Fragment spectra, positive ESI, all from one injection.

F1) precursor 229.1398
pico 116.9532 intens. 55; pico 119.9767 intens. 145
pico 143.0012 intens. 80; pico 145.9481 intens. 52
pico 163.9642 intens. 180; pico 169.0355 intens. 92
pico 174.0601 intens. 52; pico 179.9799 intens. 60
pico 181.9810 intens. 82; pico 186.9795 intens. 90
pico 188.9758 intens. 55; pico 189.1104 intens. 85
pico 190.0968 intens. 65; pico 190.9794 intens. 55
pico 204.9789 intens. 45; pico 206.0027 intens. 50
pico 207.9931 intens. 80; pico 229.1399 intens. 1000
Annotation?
No confident match or formula. RT 12.7 min.

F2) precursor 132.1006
pico 86.0962 intens. 1000 <C5H12N+ loss of CH2O2>; pico 90.0545 intens. 48 <C3H8NO2+ loss of C3H6>
pico 97.0101 intens. 114; pico 98.0060 intens. 57
pico 112.0217 intens. 57; pico 114.0879 intens. 62
pico 115.9654 intens. 97; pico 120.9486 intens. 64
pico 121.9629 intens. 264; pico 132.1002 intens. 477 <C6H14NO2+ (precursor)>
What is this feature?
Likely formula C6H13NO2 ([M+H]+, ion C6H14NO2+). Likely class: Carboxylic acids and derivatives. Confidence 0.98. RT 11.7 min.
Candidates for C6H13NO2 [M+H]+, with the chance of each: Leucine, CC(C)CC(N)C(=O)O, p=34%; Isoleucine, CCC(C)C(N)C(=O)O, p=6%; not listed, p=60%

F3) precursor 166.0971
pico 83.0593 intens. 107 <C4H7N2+ loss of C4H5NO>; pico 124.0857 intens. 391 <C6H10N3+ loss of C2H2O>
pico 148.0985 intens. 100; pico 150.0782 intens. 63 <C8H10N2O+•>
pico 166.0971 intens. 1000 <C8H12N3O+ (precursor)>
Best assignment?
Likely formula C8H11N3O ([M+H]+, ion C8H12N3O+). Confidence 0.92. RT 12.1 min.

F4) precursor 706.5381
pico 124.9992 intens. 29; pico 184.0724 intens. 1000 <C5H15NO4P+>
pico 185.0766 intens. 57; pico 706.5377 intens. 676 <C38H77NO8P+ (precursor)>
Annotation?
Likely formula C38H76NO8P ([M+H]+, ion C38H77NO8P+). Confidence 1.00. RT 12.2 min.

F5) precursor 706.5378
pico 124.9984 intens. 33; pico 184.0725 intens. 1000 <C5H15NO4P+>
pico 185.0756 intens. 66; pico 706.5387 intens. 383 <C38H77NO8P+ (precursor)>
Identity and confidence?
Lipid: PC 30:0 (C38H76NO8P, [M+H]+). Sum composition; the individual chains are not resolved. RT 11.5 min.

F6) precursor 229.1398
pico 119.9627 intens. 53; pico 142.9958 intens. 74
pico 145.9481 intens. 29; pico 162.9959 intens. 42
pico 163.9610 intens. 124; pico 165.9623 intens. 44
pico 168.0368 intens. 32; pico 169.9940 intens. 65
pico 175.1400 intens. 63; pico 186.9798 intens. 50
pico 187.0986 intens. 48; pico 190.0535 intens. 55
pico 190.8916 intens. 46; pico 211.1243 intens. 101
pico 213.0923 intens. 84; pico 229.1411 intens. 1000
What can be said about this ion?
Not annotated. RT 12.7 min.

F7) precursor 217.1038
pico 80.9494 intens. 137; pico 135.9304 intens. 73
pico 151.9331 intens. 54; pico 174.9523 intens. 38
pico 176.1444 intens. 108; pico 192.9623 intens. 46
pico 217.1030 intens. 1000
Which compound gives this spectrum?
Not annotated. RT 12.1 min.

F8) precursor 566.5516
pico 121.1005 intens. 20; pico 252.2688 intens. 119 <C17H34N+>
pico 253.2736 intens. 24; pico 262.2480 intens. 22
pico 264.2685 intens. 1000 <C18H34N+>; pico 265.2718 intens. 144
pico 266.2710 intens. 26; pico 282.2789 intens. 171 <C18H36NO+>
pico 284.2917 intens. 38; pico 548.5389 intens. 558 <C36H70NO2+ loss of H2O>
pico 549.5389 intens. 152; pico 550.5468 intens. 52
pico 563.3354 intens. 22
What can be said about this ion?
Fragments are those of a ceramide. Mass fits Cer 18:1;O2/18:0, C36H71NO3, as [M+H]+. Double-bond positions are not determined. RT 13.4 min.

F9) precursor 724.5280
pico 107.0841 intens. 49 <C8H11+>; pico 123.1146 intens. 51
pico 133.1004 intens. 82 <C10H13+>; pico 146.9800 intens. 167
pico 184.0719 intens. 61 <C5H15NO4P+>; pico 203.1791 intens. 90 <C15H23+>
pico 266.2842 intens. 59 <C18H36N+>; pico 279.2653 intens. 83 <C19H35O+>
pico 330.2828 intens. 82; pico 361.2720 intens. 974 <C23H37O3+>
pico 362.2778 intens. 202; pico 364.2595 intens. 354
pico 365.2613 intens. 70; pico 484.2844 intens. 128
pico 523.4706 intens. 112 <C33H63O4+>; pico 524.4709 intens. 51
pico 545.4532 intens. 115 <C35H61O4+>; pico 580.5397 intens. 49
pico 583.5004 intens. 201; pico 584.5094 intens. 147
pico 669.4532 intens. 121; pico 724.5264 intens. 1000 <C41H75NO7P+ (precursor)>
Annotation?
Likely formula C41H74NO7P ([M+H]+, ion C41H75NO7P+). Likely class: Glycerophospholipids. Confidence 0.96. RT 11.6 min.

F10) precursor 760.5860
pico 124.9986 intens. 33; pico 184.0724 intens. 1000 <C5H15NO4P+>
pico 185.0781 intens. 45; pico 757.5485 intens. 32
pico 758.5709 intens. 161; pico 760.5867 intens. 223 <C42H83NO8P+ (precursor)>
Annotation?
[M+H]+ of PC 34:1, C42H82NO8P (rule-based lipid annotation). RT 12.0 min.

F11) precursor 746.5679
pico 85.1022 intens. 55; pico 135.1148 intens. 46
pico 184.0728 intens. 343 <C5H15NO4P+>; pico 308.2943 intens. 110 <C20H38NO+>
pico 339.2914 intens. 44; pico 354.2772 intens. 49
pico 364.2592 intens. 68 <C18H39NO4P+>; pico 385.2761 intens. 79
pico 386.2777 intens. 41 <C21H41NO3P+>; pico 601.5152 intens. 127 <C39H69O4+>
pico 602.5197 intens. 208; pico 605.5497 intens. 1000 <C39H73O4+>
pico 606.5546 intens. 329; pico 607.5106 intens. 67
pico 607.5623 intens. 79 <C39H75O4+>; pico 609.5242 intens. 168
pico 610.5407 intens. 52; pico 703.4716 intens. 45
pico 742.5395 intens. 54; pico 743.5435 intens. 58
pico 744.5475 intens. 94; pico 746.5682 intens. 340 <C41H81NO8P+ (precursor)>
Which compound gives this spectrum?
Composition C41H81NO8P+; not identified further. Confidence 0.99. RT 11.6 min.

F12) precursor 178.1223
pico 91.0534 intens. 87 <C7H7+ loss of C4H9NO>; pico 119.0483 intens. 175 <C8H7O+ loss of C3H9N>
pico 132.9630 intens. 18; pico 134.0956 intens. 25 <C9H12N+ loss of C2H4O>
pico 135.0804 intens. 17 <C9H11O+ loss of C2H5N>; pico 135.8818 intens. 46
pico 137.1090 intens. 27; pico 138.1043 intens. 27
pico 150.1000 intens. 16; pico 153.9391 intens. 37
pico 178.1223 intens. 1000 <C11H16NO+ (precursor)>
What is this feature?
Likely formula C11H15NO ([M+H]+, ion C11H16NO+). Confidence 0.95. RT 14.7 min.

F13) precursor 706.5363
pico 86.0951 intens. 40; pico 184.0429 intens. 27
pico 184.0725 intens. 1000 <C5H15NO4P+>; pico 185.0746 intens. 37
pico 704.4551 intens. 38; pico 704.9761 intens. 29
pico 706.5358 intens. 342 <C38H77NO8P+ (precursor)>
Best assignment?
Fragments are those of a phosphatidylcholine. Mass fits PC 30:0, C38H76NO8P, as [M+H]+. Sum composition; the individual chains are not resolved. RT 12.7 min.

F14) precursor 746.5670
pico 121.1021 intens. 58; pico 133.0953 intens. 40
pico 184.0732 intens. 421 <C5H15NO4P+>; pico 185.0764 intens. 37
pico 266.2838 intens. 74 <C18H36N+>; pico 267.2696 intens. 46
pico 279.2681 intens. 86 <C19H35O+>; pico 364.2669 intens. 136
pico 385.2753 intens. 266 <C28H35N+•>; pico 386.2792 intens. 122
pico 577.5228 intens. 56; pico 605.4525 intens. 39
pico 605.5500 intens. 1000 <C39H73O4+>; pico 606.5550 intens. 370
pico 607.5135 intens. 92; pico 607.5632 intens. 58 <C39H75O4+>
pico 608.5099 intens. 56; pico 609.5169 intens. 213 <C34H74O6P+>
pico 610.5323 intens. 58 <C37H73NO3P+>; pico 743.5217 intens. 42
pico 744.5592 intens. 107; pico 746.5656 intens. 332
Identity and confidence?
Composition C41H81NO8P+; not identified further. Confidence 0.99. RT 11.5 min.

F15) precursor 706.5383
pico 86.0949 intens. 26; pico 95.0870 intens. 20
pico 124.9988 intens. 21; pico 184.0346 intens. 21
pico 184.0725 intens. 1000 <C5H15NO4P+>; pico 185.0769 intens. 78
pico 475.1522 intens. 23; pico 703.5450 intens. 29
pico 704.4905 intens. 35; pico 706.5355 intens. 510 <C38H77NO8P+ (precursor)>
Which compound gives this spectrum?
Lipid: PC 30:0 (C38H76NO8P, [M+H]+). Sum composition; the individual chains are not resolved. RT 12.8 min.

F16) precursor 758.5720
pico 124.9980 intens. 36; pico 146.9822 intens. 43
pico 184.0724 intens. 1000 <C5H15NO4P+>; pico 185.0759 intens. 42
pico 571.4719 intens. 31; pico 577.5196 intens. 24
pico 754.5308 intens. 49; pico 755.5438 intens. 117
pico 756.5450 intens. 96; pico 758.5687 intens. 472 <C42H81NO8P+ (precursor)>
Annotation?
Likely formula C42H80NO8P ([M+H]+, ion C42H81NO8P+). Likely class: Glycerophospholipids. Confidence 0.94. RT 14.7 min.

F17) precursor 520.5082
pico 85.1008 intens. 31; pico 113.0583 intens. 44 <C6H9O2+>
pico 145.8936 intens. 24; pico 156.9364 intens. 23
pico 162.7979 intens. 33; pico 185.2084 intens. 23
pico 192.8987 intens. 24; pico 252.2684 intens. 118 <C17H34N+>
pico 253.2783 intens. 31; pico 256.2596 intens. 50
pico 264.2677 intens. 1000 <C18H34N+>; pico 265.2687 intens. 225
pico 267.2864 intens. 26; pico 282.2787 intens. 225 <C18H36NO+>
pico 283.2696 intens. 27; pico 301.1407 intens. 22
pico 441.7991 intens. 25; pico 491.4958 intens. 42
pico 502.4882 intens. 37; pico 503.4995 intens. 63
pico 517.3567 intens. 53; pico 520.5085 intens. 853 <C34H66NO2+ (precursor)>
What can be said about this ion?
Level 3: Cer 18:1;O2/16:0 | C34H67NO3 | [M+H-H2O]+. Double-bond positions are not determined. RT 12.4 min.

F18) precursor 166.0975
pico 80.9462 intens. 107; pico 81.0676 intens. 84
pico 83.0631 intens. 50; pico 84.0647 intens. 65
pico 120.0802 intens. 115; pico 122.0821 intens. 195
pico 124.0864 intens. 1000 <C6H10N3+ loss of C2H2O>; pico 125.0648 intens. 69
pico 148.0852 intens. 435 <C8H10N3+ loss of H2O>; pico 166.0978 intens. 607 <C8H12N3O+ (precursor)>
Which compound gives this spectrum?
Likely formula C8H11N3O ([M+H]+, ion C8H12N3O+). Confidence 0.91. RT 12.7 min.
Candidates for C8H11N3O [M+H]+, with the chance of each: N-(4,6-dimethylpyrimidin-2-yl)acetamide, CC(=O)Nc1nc(C)cc(C)n1, p=6%; 1-(4,6-dimethyl-1,3,5-triazin-2-yl)propan-2-one, CC(=O)Cc1nc(C)nc(C)n1, p=5%; CC(=O)Nc1cnc(C)nc1C (in silico), p=3%; N-(2,5-dimethylpyrimidin-4-yl)acetamide, CC(=O)Nc1nc(C)ncc1C (in silico), p=3%; not listed, p=83%

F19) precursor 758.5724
pico 146.9802 intens. 69; pico 184.0727 intens. 1000 <C5H15NO4P+>
pico 185.0770 intens. 28; pico 186.0736 intens. 25
pico 550.4898 intens. 27; pico 571.4715 intens. 30
pico 572.4698 intens. 22; pico 577.5146 intens. 23
pico 697.4805 intens. 37; pico 754.5409 intens. 88
pico 755.5389 intens. 194; pico 756.4862 intens. 43
pico 756.5472 intens. 66; pico 756.9936 intens. 59
pico 758.5695 intens. 386 <C42H81NO8P+ (precursor)>
Annotation?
Likely formula C42H80NO8P ([M+H]+, ion C42H81NO8P+). Likely class: Glycerophospholipids. Confidence 0.94. RT 14.6 min.

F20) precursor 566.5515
pico 252.2689 intens. 80 <C17H34N+>; pico 253.2680 intens. 25
pico 264.2684 intens. 1000 <C18H34N+>; pico 265.2740 intens. 186
pico 282.2769 intens. 126 <C18H36NO+>; pico 284.2954 intens. 20
pico 530.5355 intens. 51; pico 548.5399 intens. 811 <C36H70NO2+ loss of H2O>
pico 549.5423 intens. 278; pico 550.5466 intens. 85
pico 566.5586 intens. 21
Annotation?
Level 3: Cer 18:1;O2/18:0 | C36H71NO3 | [M+H]+. Double-bond positions are not determined. RT 13.4 min.

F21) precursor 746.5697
pico 85.0987 intens. 54; pico 97.0630 intens. 57
pico 131.0801 intens. 47; pico 184.0717 intens. 321 <C5H15NO4P+>
pico 249.2541 intens. 65; pico 265.2446 intens. 56
pico 279.2627 intens. 61; pico 308.2886 intens. 75
pico 364.2449 intens. 53 <C21H34NO4+>; pico 385.2755 intens. 269 <C28H35N+•>
pico 386.2748 intens. 83; pico 569.4634 intens. 48 <C34H66O4P+>
pico 577.5275 intens. 48 <C34H74O4P+>; pico 602.5213 intens. 129 <C35H73NO4P+>
pico 605.5508 intens. 1000 <C39H73O4+>; pico 606.5533 intens. 301
pico 607.5109 intens. 55; pico 607.5526 intens. 125
pico 609.5270 intens. 223; pico 610.5237 intens. 51
pico 744.5532 intens. 124; pico 746.5692 intens. 447 <C41H81NO8P+ (precursor)>
What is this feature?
Composition C41H81NO8P+; not identified further. Likely class: Glycerophospholipids. Confidence 0.99. RT 11.5 min.

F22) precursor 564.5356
pico 250.2516 intens. 155 <C17H32N+>; pico 251.2591 intens. 24
pico 262.2522 intens. 1000 <C18H32N+>; pico 263.2558 intens. 134
pico 264.2655 intens. 26; pico 265.2688 intens. 32
pico 280.2632 intens. 130 <C18H34NO+>; pico 281.2661 intens. 44
pico 282.2812 intens. 32; pico 284.2993 intens. 25
pico 417.4675 intens. 23; pico 528.5103 intens. 73 <C36H66NO+ loss of 2 H2O>
pico 546.3558 intens. 32; pico 546.5229 intens. 716 <C36H68NO2+ loss of H2O>
pico 546.6174 intens. 25; pico 547.5255 intens. 193
pico 548.5411 intens. 49; pico 561.3271 intens. 65
pico 561.3757 intens. 31; pico 561.5154 intens. 25
pico 562.3304 intens. 43; pico 562.4921 intens. 22
Identity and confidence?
Likely formula C36H69NO3 ([M+H]+, ion C36H70NO3+). Likely class: Sphingolipids. Confidence 0.98. RT 12.5 min.

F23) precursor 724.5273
pico 119.0847 intens. 109 <C9H11+>; pico 121.0986 intens. 56
pico 146.9810 intens. 288; pico 184.0717 intens. 286 <C5H15NO4P+>
pico 203.1806 intens. 128; pico 266.2833 intens. 182 <C18H36N+>
pico 279.2667 intens. 138 <C19H35O+>; pico 330.2766 intens. 60 <C22H36NO+>
pico 361.2724 intens. 994 <C23H37O3+>; pico 362.2765 intens. 180
pico 364.2622 intens. 396 <C25H34NO+>; pico 365.2607 intens. 122
pico 484.2816 intens. 190 <C25H43NO6P+>; pico 485.2939 intens. 48
pico 523.4697 intens. 101 <C33H63O4+>; pico 545.4577 intens. 111 <C38H59NO+•>
pico 580.5349 intens. 63; pico 583.5158 intens. 281 <C36H72O3P+>
pico 584.5087 intens. 109; pico 585.5253 intens. 86
pico 669.4450 intens. 109; pico 724.5281 intens. 1000 <C41H75NO7P+ (precursor)>
Annotation?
Composition C41H75NO7P+; not identified further. Likely class: Glycerophospholipids. Confidence 0.99. RT 11.6 min.

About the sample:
Organism or sample type: Mus musculus
MS platform: Bruker impact HD (Q-TOF)
Time: embryonic day 15.5
Title: Maternal and fetal metabolites during MIA (mosue) E15.5
Tags: pregnancy, microbiome, fetomaternal, E15.5
Accession: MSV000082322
